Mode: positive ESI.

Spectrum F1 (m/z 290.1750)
73.0653 12 C4H9O+
74.0683 6
93.0705 6 C7H9+
107.0855 10 C8H11+
108.0444 6 C6H6NO+
110.0600 10 C6H8NO+
122.0603 46 C7H8NO+
126.0553 6 C6H8NO2+
131.0858 7 C10H11+
135.1170 16 C10H15+
145.1013 7 C11H13+
154.0503 27 C7H8NO3+
187.1476 8 C14H19+
216.1741 6 C15H22N+
219.9679 7
219.9922 10
244.1695 100 C16H22NO+
290.1754 10 precursor
Best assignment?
Composition C17H24NO3+; not identified further. Confidence 1.00. Elutes at 507 s.

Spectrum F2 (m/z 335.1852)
117.0702 31 C9H9+
145.0648 33 C10H9O+
173.0598 100 C11H9O2+
217.0858 10 C13H13O3+
Best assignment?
Composition C19H27O5+; not identified further. Confidence 1.00. Elutes at 511 s.

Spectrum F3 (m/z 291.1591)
103.0548 7 C8H7+
117.0701 25 C9H9+
129.0700 5 C10H9+
131.0499 6 C9H7O+
145.0648 37 C10H9O+
173.0599 100 C11H9O2+
217.0860 19 C13H13O3+
273.1835 5
291.1607 5 precursor
What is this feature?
C17H23O4+; most likely C17H22O4 as [M+H]+. No structure assigned. Confidence 0.88. Elutes at 512 s.

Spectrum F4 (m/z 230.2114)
57.0706 14 C4H9+
58.0659 23 C3H8N+
71.0861 10 C5H11+
81.0709 4 C6H9+
90.0919 43 C4H12NO+
141.1272 19 C9H17O+
198.1853 100 C12H24NO+
210.1104 5
212.9006 4
Identity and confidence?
C13H28NO2+; most likely C13H27NO2 as [M+H]+. No structure assigned. Class: Fatty Acyls. Confidence 0.99. Elutes at 513 s.
Structure candidates for C13H27NO2 [M+H]+, most likely first: 0.12 N-(3-methoxypropyl)nonanamide, CCCCCCCCC(=O)NCCCOC; 0.88 other

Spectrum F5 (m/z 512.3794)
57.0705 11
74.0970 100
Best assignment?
Unassigned. Elutes at 514 s.

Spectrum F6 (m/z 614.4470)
57.0342 10 C3H5O+
59.0499 100 C3H7O+
69.0705 7 C5H9+
74.0972 7
89.0598 4 C4H9O2+
97.0656 4 C6H9O+
115.0758 11 C6H11O2+
117.0911 15 C6H13O2+
303.3300 6
What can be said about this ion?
C30H64NO11+; most likely C30H60O11 as [M+NH4]+. No structure assigned. Class: Organooxygen compounds. Confidence 0.94. Elutes at 517 s.
Structure candidates for C30H60O11 [M+NH4]+, most likely first: 0.16 CC(O)COC(C)COC(C)COC(C)COC(C)COC(C)COC(C)COC(C)COC(C)COCC1CO1 (in silico); 0.06 CC(CO)OCC(C)OCC(C)OCC(C)OCC(C)OCC(C)OCC(C)OCC(C)OCC(C)OCC1CO1 (in silico); 0.78 other

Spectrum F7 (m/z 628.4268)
57.0342 4 C3H5O+
59.0498 100 C3H7O+
103.0755 16 C5H11O2+
115.0757 12 C6H11O2+
117.0914 8 C6H13O2+
131.0704 66 C6H11O3+
Annotation?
C30H62NO12+; most likely C30H58O12 as [M+NH4]+. No structure assigned. Confidence 0.97. Elutes at 521 s.

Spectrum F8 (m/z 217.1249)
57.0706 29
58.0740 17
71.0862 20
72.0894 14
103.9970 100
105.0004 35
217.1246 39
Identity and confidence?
Unassigned. Elutes at 526 s.

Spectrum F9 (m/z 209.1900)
57.0705 18 C4H9+
59.0499 11 C3H7O+
69.0704 15 C5H9+
83.0861 27 C6H11+
85.1017 25 C6H13+
93.0703 12 C7H9+
95.0859 41 C7H11+
97.0649 9 C6H9O+
107.0858 20 C8H11+
109.1014 20 C8H13+
121.1012 16 C9H13+
125.0965 37 C8H13O+
135.1169 33 C10H15+
149.1330 9 C11H17+
153.1272 47 C10H17O+
167.1428 11 C11H19O+
191.0464 15
209.1902 100 precursor
Annotation?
Composition C14H25O+; not identified further. Confidence 1.00. Elutes at 527 s.
Structure candidates for C14H26O2 [M+H-H2O]+, most likely first: 0.30 2,4,7,9-Tetramethyl-5-decyne-4,7-diol, CC(C)CC(C)(O)C#CC(C)(O)CC(C)C; 0.70 other

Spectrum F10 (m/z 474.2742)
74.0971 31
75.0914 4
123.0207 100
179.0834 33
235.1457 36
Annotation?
Not annotated. Elutes at 528 s.

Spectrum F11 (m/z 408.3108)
57.0706 13 C4H9+
74.0971 100 C4H12N+
250.8370 7
270.8452 6
279.8798 8
291.1474 7
What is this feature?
Composition C24H42NO4+; not identified further. Confidence 0.99. Elutes at 530 s.

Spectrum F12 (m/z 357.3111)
57.0706 38 C4H9+
60.0451 46 C2H6NO+
69.0700 6 C5H9+
71.0861 39 C5H11+
74.0241 13 C2H4NO2+
87.8788 4
88.0398 97 C3H6NO2+
109.1012 5 C8H13+
130.1591 13 C8H20N+
156.1747 47 C10H22N+
172.1696 82 C10H22NO+
182.1537 6 C11H20NO+
186.1491 37 C10H20NO2+
199.1800 17 C11H23N2O+
245.1856 9 C12H25N2O3+
303.3263 11
311.3056 63 C19H39N2O+
357.3108 100 precursor
Best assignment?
C20H41N2O3+; most likely C20H40N2O3 as [M+H]+. No structure assigned. Class: Carboxylic acids and derivatives. Confidence 0.99. Elutes at 531 s.

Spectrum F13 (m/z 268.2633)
57.0706 11 C4H9+
58.0658 3 C3H8N+
67.0547 1 C5H7+
67.0636 1
69.0707 2 C5H9+
71.0861 10 C5H11+
81.0705 3 C6H9+
83.0862 1 C6H11+
85.1017 6 C6H13+
95.0860 5 C7H11+
97.1017 1 C7H13+
109.1015 3 C8H13+
111.1171 1 C8H15+
123.1174 1 C9H15+
137.1323 1 C10H17+
211.2054 3 C14H27O+
268.2633 100 precursor
Annotation?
Composition C17H34NO+; not identified further. Confidence 1.00. Elutes at 537 s.
Structure candidates for C17H35NO2 [M+H-H2O]+, most likely first: 0.16 N-(2-hydroxypropyl)tetradecanamide, CCCCCCCCCCCCCC(=O)NCC(C)O; 0.84 other

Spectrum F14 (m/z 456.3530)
57.0706 22 C4H9+
71.0862 24 C5H11+
74.0970 9
89.0601 100 C4H9O2+
113.1322 4 C8H17+
133.0858 45 C6H13O3+
177.1127 9 C8H17O4+
218.2724 14
303.3336 5
Annotation?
C22H50NO8+; most likely C22H46O8 as [M+NH4]+. No structure assigned. Class: Organooxygen compounds. Confidence 0.98. Elutes at 539 s.
Structure candidates for C22H46O8 [M+NH4]+, most likely first: 0.47 CCCCCCCCOCCOCCOCCOCCOCCOCCOCCO; 0.09 CCCCC(CC)COCCOCCOCCOCCOCCOCCOCCO; 0.44 other

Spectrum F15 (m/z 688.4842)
57.0342 4 C3H5O+
59.0498 100 C3H7O+
73.0654 5 C4H9O+
103.0757 13 C5H11O2+
117.0912 10 C6H13O2+
131.0703 57 C6H11O3+
Annotation?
C33H70NO13+; most likely C33H66O13 as [M+NH4]+. No structure assigned. Class: Organooxygen compounds. Confidence 0.95. Elutes at 540 s.
Structure candidates for C33H66O13 [M+NH4]+, most likely first: 0.10 CC(O)COC(C)COC(C)COC(C)COC(C)COC(C)COC(C)COC(C)COC(C)COC(C)COC(C)C(=O)O (in silico); 0.08 CC(O)COC(C)COC(C)COC(C)COC(C)COC(C)COC(C)COC(C)COC(C)COC(C)COCCC(=O)O; 0.82 other

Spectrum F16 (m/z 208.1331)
89.8817 3
110.0609 3 C6H8NO+
138.0915 32 C8H12NO+
152.0710 3 C8H10NO2+
164.0708 19 C9H10NO2+
166.1221 7 C10H16NO+
179.0942 33 C10H13NO2+•
180.1021 50 C10H14NO2+
203.9410 3
208.1333 100 precursor
Which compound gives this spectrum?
Composition C12H18NO2+; not identified further. Class: Organooxygen compounds. Confidence 1.00. Elutes at 540 s.

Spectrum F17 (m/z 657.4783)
57.0342 13 C3H5O+
59.0498 100 C3H7O+
115.0757 6 C6H11O2+
117.0909 12 C6H13O2+
450.0260 5
528.5370 4
634.1549 4
Identity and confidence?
PPG (11), CC(O)COC(C)COC(C)COC(C)COC(C)COC(C)COC(C)COC(C)COC(C)COC(C)COC(C)CO; C33H68O12, [M+H]+. No standard was run. Class: Organooxygen compounds. Confidence 0.91. Elutes at 542 s.
Structure candidates for C33H68O12 [M+H]+, most likely first: 0.91 PPG (11), CC(O)COC(C)COC(C)COC(C)COC(C)COC(C)COC(C)COC(C)COC(C)COC(C)COC(C)CO; 0.09 other

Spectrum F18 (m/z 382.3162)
57.0707 15 C4H9+
59.0498 100 C3H7O+
74.0970 16
115.1120 10 C7H15O+
117.0911 6 C6H13O2+
173.1528 5
221.9128 9
What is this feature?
C19H44NO6+; most likely C19H40O6 as [M+NH4]+. No structure assigned. Class: Organooxygen compounds. Confidence 0.95. Elutes at 545 s.
Structure candidates for C19H40O6 [M+NH4]+, most likely first: 0.21 5,8,11,14-tetramethyl-4,7,10,13,16-pentaoxaicosan-2-ol, CCCCOCC(C)OCC(C)OCC(C)OCC(C)OCC(C)O; 0.10 CCCCOC(C)COC(C)COC(C)COC(C)COC(C)CO; 0.06 CC(C)COC(C)COC(C)COC(C)COC(C)COC(C)CO; 0.63 other

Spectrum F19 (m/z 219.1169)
69.0706 6 C5H9+
91.0549 5 C7H7+
105.0705 6 C8H9+
109.1012 6
119.0855 8 C9H11+
121.1014 6
145.1014 9
159.1167 7
161.1325 6
173.1328 7
178.0787 5
191.0864 10 C15H11+
201.1637 8
203.1430 7
204.0932 68 C16H12+•
217.0918 10
217.1180 10
219.1172 100 precursor
Which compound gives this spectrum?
Composition C17H15+; not identified further. Confidence 0.98. Elutes at 545 s.

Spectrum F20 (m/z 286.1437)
52.0817 6
69.0707 8 C5H9+
70.9375 6
135.0441 26 C8H7O2+
171.0448 12 C11H7O2+
201.0546 100 C12H9O3+
213.8433 6
286.1441 33 precursor
What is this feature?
Composition C17H20NO3+; not identified further. Class: Benzodioxoles. Confidence 1.00. Elutes at 546 s.

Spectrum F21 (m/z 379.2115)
89.0602 8
117.0701 32 C9H9+
145.0647 34 C10H9O+
173.0597 100 C11H9O2+
217.0858 11 C13H13O3+
Which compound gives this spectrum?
C21H31O6+; most likely C21H30O6 as [M+H]+. No structure assigned. Class: Benzene and substituted derivatives. Confidence 0.90. Elutes at 547 s.

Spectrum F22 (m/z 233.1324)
91.0547 100 C7H7+
105.0703 20 C8H9+
117.0702 4 C9H9+
119.0858 5 C9H11+
129.0699 5 C10H9+
151.0753 6
155.0854 27 C12H11+
191.0855 7 C15H11+
191.1431 5
204.0933 6
205.1013 20 C16H13+
218.1088 15 C17H14+•
233.1329 51 precursor
Best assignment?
Composition C18H17+; not identified further. Confidence 1.00. Elutes at 548 s.

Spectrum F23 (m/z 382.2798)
57.0706 25 C4H9+
59.0498 41 C3H7O+
71.0861 17 C5H11+
74.0970 100
87.0447 15 C4H7O2+
89.0602 27 C4H9O2+
103.0398 41 C4H7O3+
103.0759 9 C5H11O2+
121.0863 15 C5H13O3+
131.0708 10 C6H11O3+
133.0861 20 C6H13O3+
137.0965 8 C9H13O+
207.1228 13 C9H19O5+
216.9189 7
255.1727 9
257.1895 12
303.3293 15
368.6987 7
Annotation?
Composition C18H40NO7+; not identified further. Confidence 0.99. Elutes at 548 s.

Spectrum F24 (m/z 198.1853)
55.0548 16 C4H7+
57.0704 13 C4H9+
69.0704 18 C5H9+
71.0861 7 C5H11+
81.0702 13 C6H9+
83.0862 40 C6H11+
86.0605 31 C4H8NO+
95.0854 10 C7H11+
97.0649 12 C6H9O+
97.1015 24 C7H13+
100.0757 10 C5H10NO+
107.0855 11 C8H11+
111.0801 7 C7H11O+
125.0952 6
142.1591 11 C9H20N+
163.1484 24 C12H19+
181.1584 17 C12H21O+
198.1853 100 precursor
Identity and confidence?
Composition C12H24NO+; not identified further. Confidence 1.00. Elutes at 549 s.

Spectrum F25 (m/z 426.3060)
57.0706 32 C4H9+
59.0496 17 C3H7O+
62.0606 8
71.0862 38 C5H11+
74.0968 18
87.0444 28 C4H7O2+
89.0602 73 C4H9O2+
103.0392 100 C4H7O3+
103.0759 9 C5H11O2+
131.0701 21 C6H11O3+
133.0857 22 C6H13O3+
147.0653 8 C6H11O4+
147.1021 6 C7H15O3+
163.0968 8 C7H15O4+
175.0967 8 C8H15O4+
177.1125 11 C8H17O4+
254.2465 6
285.2422 36 C17H33O3+
What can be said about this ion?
C20H44NO8+; most likely C20H40O8 as [M+NH4]+. No structure assigned. Class: Carboxylic acids and derivatives. Confidence 0.96. Elutes at 549 s.

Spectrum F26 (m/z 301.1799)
67.0548 9 C5H7+
81.0703 11 C6H9+
95.0860 16 C7H11+
109.1014 76 C8H13+
117.0700 8 C9H9+
121.1012 7 C9H13+
131.0856 90 C10H11+
133.0650 14 C9H9O+
143.0854 18 C11H11+
147.0801 11 C10H11O+
157.1007 7 C12H13+
159.0804 7 C11H11O+
173.0960 8 C12H13O+
199.1481 8 C15H19+
211.1474 9
255.1741 73 C18H23O+
255.2088 8
301.1797 100 precursor
Annotation?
C19H25O3+; most likely C19H24O3 as [M+H]+. No structure assigned. Class: Prenol lipids. Confidence 0.97. Elutes at 550 s.
Structure candidates for C19H24O3 [M+H]+, most likely first: 0.49 Angustanoic acid G, CC(=O)c1ccc2c(c1)CCC1C(C)(C(=O)O)CCCC21C; 0.51 other

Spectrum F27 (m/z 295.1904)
55.0185 9 C3H3O+
57.0706 63 C4H9+
73.0287 12 C3H5O2+
83.0861 18 C6H11+
85.0290 100 C4H5O2+
101.0237 51 C4H5O3+
121.1012 12 C9H13+
133.1011 15 C10H13+
137.0595 12 C8H9O2+
139.1117 28 C9H15O+
161.0956 11 C11H13O+
165.0552 18 C9H9O3+
175.1118 40 C12H15O+
179.1069 11 C11H15O2+
193.1223 41 C12H17O2+
203.1062 12
221.1172 71 C13H17O3+
239.1271 13 C13H19O4+
Annotation?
Composition C17H27O4+; not identified further. Confidence 1.00. Elutes at 550 s.

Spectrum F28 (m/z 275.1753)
57.0706 7 C4H9+
85.1017 33 C6H13+
98.0241 100 C4H4NO2+
102.1280 6 C6H16N+
174.0550 19 C10H8NO2+
182.1176 46 C10H16NO2+
Identity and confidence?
C16H23N2O2+; most likely C16H22N2O2 as [M+H]+. No structure assigned. Class: Benzene and substituted derivatives. Confidence 0.96. Elutes at 552 s.

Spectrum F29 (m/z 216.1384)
82.0657 12 C5H8N+
100.0761 5 C5H10NO+
110.0603 8 C6H8NO+
128.0708 8
133.0649 100 C9H9O+
145.1013 10 C11H13+
173.1325 16 C13H17+
216.1384 31 precursor
What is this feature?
C14H18NO+; most likely C14H17NO as [M+H]+. No structure assigned. Confidence 0.91. Elutes at 553 s.

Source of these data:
Source given for the study: environmental samples
Instrument: Q Exactive HF
Study design: Comparison of three solid phase extraction sorbents (C18, HLB, PPL) for extracting dissolved organic matter from river water for non-targeted LC-MS/MS. Two water types (RH2O and aH2O) were extracted with each sorbent, alongside blanks and a QC mix.
Preparation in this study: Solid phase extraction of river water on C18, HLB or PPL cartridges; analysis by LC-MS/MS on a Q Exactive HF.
Extract: HLB solid phase extraction
Material: river water dissolved organic matter
Title: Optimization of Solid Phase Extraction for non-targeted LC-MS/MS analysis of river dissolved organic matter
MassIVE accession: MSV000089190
